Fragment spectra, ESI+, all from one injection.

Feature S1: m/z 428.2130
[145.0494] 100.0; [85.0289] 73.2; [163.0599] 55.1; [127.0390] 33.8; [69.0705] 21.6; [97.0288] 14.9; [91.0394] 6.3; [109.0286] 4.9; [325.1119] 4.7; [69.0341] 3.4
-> Ion C17H34NO11+, likely [M+NH4]+ of C17H30O11; structure open. Likely class: Fatty Acyls. Estimated probability 0.99. RT 3.3 min.
Fragment ions: 69.0705 C5H9+; 85.0289 C4H5O2+; 91.0394 C3H7O3+; 97.0288 C5H5O2+; 109.0286 C6H5O2+; 145.0494 C6H9O4+; 163.0599 C6H11O5+; 325.1119 C12H21O10+
Ranked candidates for C17H30O11 [M+NH4]+: CC(C)=CCOC1OC(COC2OC(CO)C(O)C(O)C2O)C(O)C(O)C1O 27%; Lentztrehalose B, CC(C)=CCOC1C(CO)OC(OC2OC(CO)C(O)C(O)C2O)C(O)C1O 3%; none of these 70%

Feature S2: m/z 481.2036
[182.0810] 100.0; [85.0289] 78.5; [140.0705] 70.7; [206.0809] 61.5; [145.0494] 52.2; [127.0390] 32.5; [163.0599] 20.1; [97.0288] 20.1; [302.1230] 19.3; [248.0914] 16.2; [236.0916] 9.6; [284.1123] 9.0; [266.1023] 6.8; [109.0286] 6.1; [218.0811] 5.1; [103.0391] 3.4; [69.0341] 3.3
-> Ion C19H33N2O12+, likely [M+NH4]+ of C19H29NO12; structure open. Estimated probability 0.96. RT 3.3 min.
Fragment ions: 85.0289 C4H5O2+; 97.0288 C5H5O2+; 109.0286 C6H5O2+; 140.0705 C7H10NO2+; 145.0494 C6H9O4+; 163.0599 C6H11O5+; 182.0810 C9H12NO3+; 206.0809 C11H12NO3+; 218.0811 C12H12NO3+; 236.0916 C12H14NO4+; 248.0914 C13H14NO4+; 284.1123 C13H18NO6+; 302.1230 C13H20NO7+

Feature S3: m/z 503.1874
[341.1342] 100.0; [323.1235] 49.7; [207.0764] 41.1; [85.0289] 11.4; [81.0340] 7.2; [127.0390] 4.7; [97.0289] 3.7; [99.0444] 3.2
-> Ion C21H31N2O12+, likely [M+H]+ of C21H30N2O12; structure open. Estimated probability 0.94. RT 3.3 min.
Fragment ions: 81.0340 C5H5O+; 85.0289 C4H5O2+; 207.0764 C10H11N2O3+; 323.1235 C15H19N2O6+; 341.1342 C15H21N2O7+

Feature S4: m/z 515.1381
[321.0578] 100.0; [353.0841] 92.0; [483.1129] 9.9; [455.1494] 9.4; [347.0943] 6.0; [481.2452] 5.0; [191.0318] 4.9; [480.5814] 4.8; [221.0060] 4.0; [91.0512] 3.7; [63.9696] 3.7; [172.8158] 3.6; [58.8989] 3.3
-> Ion C20H28NaO14+, likely [M+Na]+ of C20H28O14; structure open. Estimated probability 0.97. RT 3.4 min.
Fragment ions: 191.0318 C8H8NaO4+; 321.0578 C13H14NaO8+; 347.0943 C12H20NaO10+; 353.0841 C14H18NaO9+; 483.1129 C19H24NaO13+ (CH4O lost)

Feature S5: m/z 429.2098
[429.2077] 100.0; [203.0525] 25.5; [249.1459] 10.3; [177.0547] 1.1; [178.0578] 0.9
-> Composition C19H34NaO9+; not identified further. Estimated probability 0.93. RT 3.5 min.
Fragment ions: 177.0547 C10H9O3+; 203.0525 C6H12NaO6+; 249.1459 C13H22NaO3+; 429.2077 C19H34NaO9+ precursor

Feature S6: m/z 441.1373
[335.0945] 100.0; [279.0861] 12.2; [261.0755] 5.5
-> Ion C18H26NaO11+, likely [M+Na]+ of C18H26O11; structure open. Estimated probability 0.93. RT 3.5 min.
Fragment ions: 279.0861 C14H15O6+; 335.0945 C11H20NaO10+

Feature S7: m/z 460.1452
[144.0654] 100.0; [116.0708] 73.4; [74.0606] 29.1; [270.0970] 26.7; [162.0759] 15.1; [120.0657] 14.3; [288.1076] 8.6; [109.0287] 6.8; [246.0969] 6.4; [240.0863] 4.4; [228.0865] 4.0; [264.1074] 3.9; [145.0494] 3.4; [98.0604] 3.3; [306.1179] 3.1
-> Composition C19H26NO12+; not identified further. Estimated probability 0.96. RT 3.5 min.
Fragment ions: 74.0606 C3H8NO+; 109.0287 C6H5O2+; 116.0708 C5H10NO2+; 120.0657 C4H10NO3+; 144.0654 C6H10NO3+; 162.0759 C6H12NO4+; 240.0863 C11H14NO5+; 246.0969 C10H16NO6+; 270.0970 C12H16NO6+; 288.1076 C12H18NO7+

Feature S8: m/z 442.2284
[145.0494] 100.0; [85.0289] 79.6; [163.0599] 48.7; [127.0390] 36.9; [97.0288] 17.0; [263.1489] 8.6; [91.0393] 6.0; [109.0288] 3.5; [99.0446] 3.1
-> Ion C18H36NO11+, likely [M+NH4]+ of C18H32O11; structure open. Likely class: Fatty Acyls. Estimated probability 0.99. RT 3.5 min.
Fragment ions: 85.0289 C4H5O2+; 91.0393 C3H7O3+; 97.0288 C5H5O2+; 145.0494 C6H9O4+; 163.0599 C6H11O5+; 263.1489 C12H23O6+

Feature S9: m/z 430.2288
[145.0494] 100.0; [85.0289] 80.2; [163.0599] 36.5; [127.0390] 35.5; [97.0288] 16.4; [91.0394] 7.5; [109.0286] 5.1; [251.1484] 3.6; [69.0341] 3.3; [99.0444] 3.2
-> Ion C17H36NO11+, likely [M+NH4]+ of C17H32O11; structure open. Likely class: Fatty Acyls. Estimated probability 0.93. RT 3.6 min.
Fragment ions: 85.0289 C4H5O2+; 91.0394 C3H7O3+; 97.0288 C5H5O2+; 109.0286 C6H5O2+; 145.0494 C6H9O4+; 163.0599 C6H11O5+
Ranked candidates for C17H32O11 [M+NH4]+: CCCCCOC1OC(CO)C(OC2OC(CO)C(O)C(O)C2O)C(O)C1O 7%; CCCC(C)OC1OC(COC2OC(CO)C(O)C(O)C2O)C(O)C(O)C1O 4%; Isopentyl gentiobioside, CC(C)CCOC1OC(COC2OC(CO)C(O)C(O)C2O)C(O)C(O)C1O 3%; none of these 86%

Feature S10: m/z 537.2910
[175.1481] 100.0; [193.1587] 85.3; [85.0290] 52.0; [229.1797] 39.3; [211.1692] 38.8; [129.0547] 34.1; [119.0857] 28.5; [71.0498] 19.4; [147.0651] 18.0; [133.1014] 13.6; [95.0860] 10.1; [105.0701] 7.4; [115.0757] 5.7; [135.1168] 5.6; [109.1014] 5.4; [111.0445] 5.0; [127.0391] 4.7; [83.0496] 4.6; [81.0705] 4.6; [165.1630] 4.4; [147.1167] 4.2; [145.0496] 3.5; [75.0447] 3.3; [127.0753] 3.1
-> Composition C25H45O12+; not identified further. Estimated probability 0.99. RT 3.7 min.
Fragment ions: 71.0498 C4H7O+; 81.0705 C6H9+; 83.0496 C5H7O+; 85.0290 C4H5O2+; 95.0860 C7H11+; 105.0701 C8H9+; 109.1014 C8H13+; 111.0445 C6H7O2+; 115.0757 C6H11O2+; 119.0857 C9H11+; 129.0547 C6H9O3+; 133.1014 C10H13+; 135.1168 C10H15+; 147.0651 C6H11O4+; 147.1167 C11H15+; 175.1481 C13H19+; 193.1587 C13H21O+; 211.1692 C13H23O2+; 229.1797 C13H25O3+

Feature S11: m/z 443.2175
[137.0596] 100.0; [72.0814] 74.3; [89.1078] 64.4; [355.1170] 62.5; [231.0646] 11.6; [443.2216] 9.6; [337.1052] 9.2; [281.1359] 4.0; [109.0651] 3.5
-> Composition C24H31N2O6+; not identified further. Estimated probability 0.95. RT 3.7 min.
Fragment ions: 72.0814 C4H10N+; 89.1078 C4H13N2+; 137.0596 C8H9O2+; 231.0646 C13H11O4+; 355.1170 C20H19O6+ (C4H12N2 lost); 443.2216 C24H31N2O6+ precursor

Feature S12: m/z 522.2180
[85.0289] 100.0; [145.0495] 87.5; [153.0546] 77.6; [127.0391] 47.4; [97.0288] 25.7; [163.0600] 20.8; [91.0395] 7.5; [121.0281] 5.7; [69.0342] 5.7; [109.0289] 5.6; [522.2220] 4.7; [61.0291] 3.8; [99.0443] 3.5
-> Ion C22H36NO13+, likely [M+NH4]+ of C22H32O13; structure open. Estimated probability 0.99. RT 3.7 min.
Fragment ions: 69.0342 C4H5O+; 85.0289 C4H5O2+; 91.0395 C3H7O3+; 97.0288 C5H5O2+; 109.0289 C6H5O2+; 121.0281 C7H5O2+; 145.0495 C6H9O4+; 153.0546 C8H9O3+; 163.0600 C6H11O5+; 522.2220 C22H36NO13+ precursor

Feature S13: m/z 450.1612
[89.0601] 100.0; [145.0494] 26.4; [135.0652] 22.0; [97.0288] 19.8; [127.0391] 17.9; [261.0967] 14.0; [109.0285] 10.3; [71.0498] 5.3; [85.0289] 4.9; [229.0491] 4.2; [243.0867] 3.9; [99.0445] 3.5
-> Ion C18H28NO12+, likely [M+NH4]+ of C18H24O12; structure open. Likely class: Organooxygen compounds. Estimated probability 0.99. RT 3.8 min.
Fragment ions: 71.0498 C4H7O+; 85.0289 C4H5O2+; 89.0601 C4H9O2+; 97.0288 C5H5O2+; 109.0285 C6H5O2+; 135.0652 C5H11O4+; 145.0494 C6H9O4+; 229.0491 C13H9O4+; 261.0967 C11H17O7+

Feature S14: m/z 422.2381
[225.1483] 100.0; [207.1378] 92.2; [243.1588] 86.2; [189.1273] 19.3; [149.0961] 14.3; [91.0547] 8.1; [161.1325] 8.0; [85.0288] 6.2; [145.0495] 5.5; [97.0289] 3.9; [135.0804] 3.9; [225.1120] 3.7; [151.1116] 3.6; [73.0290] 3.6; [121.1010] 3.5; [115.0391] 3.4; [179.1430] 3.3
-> Level 3: related to the [M+NH4]+ ion of 12:4+3O fatty acyl hexoside, O=C(O)CC1CCC(=O)C1CC=CCCOC1OC(CO)C(O)C(O)C1O, with +CH4 (+16.0313 Da). That gives C19H32O9 ([M+NH4]+). Treat the relationship as a lead only. RT 3.9 min.
Fragment ions: 85.0288 C4H5O2+; 91.0547 C7H7+; 97.0289 C5H5O2+; 121.1010 C9H13+; 145.0495 C6H9O4+; 149.0961 C10H13O+; 161.1325 C12H17+; 179.1430 C12H19O+; 189.1273 C13H17O+; 207.1378 C13H19O2+; 225.1483 C13H21O3+; 243.1588 C13H23O4+

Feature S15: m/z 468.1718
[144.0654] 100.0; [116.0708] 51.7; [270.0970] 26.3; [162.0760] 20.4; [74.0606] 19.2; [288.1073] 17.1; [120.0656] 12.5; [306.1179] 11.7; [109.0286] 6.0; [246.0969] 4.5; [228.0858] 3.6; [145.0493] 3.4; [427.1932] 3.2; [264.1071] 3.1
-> Tentative composition C18H30NO13+. Estimated probability 0.81. RT 3.9 min.
Fragment ions: 74.0606 C3H8NO+; 109.0286 C6H5O2+; 116.0708 C5H10NO2+; 120.0656 C4H10NO3+; 144.0654 C6H10NO3+; 162.0760 C6H12NO4+; 246.0969 C10H16NO6+; 270.0970 C12H16NO6+; 288.1073 C12H18NO7+; 306.1179 C12H20NO8+

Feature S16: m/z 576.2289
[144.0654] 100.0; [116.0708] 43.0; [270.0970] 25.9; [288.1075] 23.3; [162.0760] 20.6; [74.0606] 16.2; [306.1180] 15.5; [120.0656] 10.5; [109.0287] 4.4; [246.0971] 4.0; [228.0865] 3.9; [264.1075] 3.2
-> Composition C25H38NO14+; not identified further. Estimated probability 0.93. RT 3.9 min.
Fragment ions: 74.0606 C3H8NO+; 109.0287 C6H5O2+; 116.0708 C5H10NO2+; 120.0656 C4H10NO3+; 144.0654 C6H10NO3+; 162.0760 C6H12NO4+; 270.0970 C12H16NO6+; 288.1075 C12H18NO7+; 306.1180 C12H20NO8+

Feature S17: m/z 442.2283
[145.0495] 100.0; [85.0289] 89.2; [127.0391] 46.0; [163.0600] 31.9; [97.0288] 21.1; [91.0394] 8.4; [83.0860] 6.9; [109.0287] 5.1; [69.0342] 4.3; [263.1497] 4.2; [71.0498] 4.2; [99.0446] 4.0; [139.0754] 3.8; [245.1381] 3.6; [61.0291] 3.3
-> Ion C18H36NO11+, likely [M+NH4]+ of C18H32O11; structure open. Likely class: Fatty Acyls. Estimated probability 0.99. RT 3.9 min.
Fragment ions: 69.0342 C4H5O+; 71.0498 C4H7O+; 83.0860 C6H11+; 85.0289 C4H5O2+; 91.0394 C3H7O3+; 97.0288 C5H5O2+; 109.0287 C6H5O2+; 145.0495 C6H9O4+; 163.0600 C6H11O5+; 263.1497 C12H23O6+

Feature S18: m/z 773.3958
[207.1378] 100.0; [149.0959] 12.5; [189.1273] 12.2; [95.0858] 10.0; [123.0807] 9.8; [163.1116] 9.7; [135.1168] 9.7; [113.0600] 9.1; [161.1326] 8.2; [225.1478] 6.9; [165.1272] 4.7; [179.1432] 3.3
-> Composition C38H61O16+; not identified further. Estimated probability 0.98. RT 3.9 min.
Fragment ions: 95.0858 C7H11+; 113.0600 C6H9O2+; 123.0807 C8H11O+; 135.1168 C10H15+; 149.0959 C10H13O+; 161.1326 C12H17+; 163.1116 C11H15O+; 165.1272 C11H17O+; 189.1273 C13H17O+; 207.1378 C13H19O2+; 225.1478 C13H21O3+
Ranked candidates for C19H30O8 [2M+H]+: CC1=C(C=CC(C)O)C(C)(C)CC(OC2OC(CO)C(O)C(O)C2O)C1=O (in silico) 13%; Apocynoside I, CC(O)C=CC1C(COC2OC(CO)C(O)C(O)C2O)=CC(=O)CC1(C)C 5%; CC1=CC(=O)CC(C)(C)C1=CC(O)C(C)OC1OC(CO)C(O)C(O)C1O 4%; CC1=C(C=CC(C)OC2OC(CO)C(O)C(O)C2O)C(C)(C)CC(O)C1=O 4%; none of these 74%

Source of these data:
Organism or sample type: Chamaedorea metallica
Acquired on: Orbitrap Fusion
Setting: botanical garden, adult live plants
Material: leaf
Dataset: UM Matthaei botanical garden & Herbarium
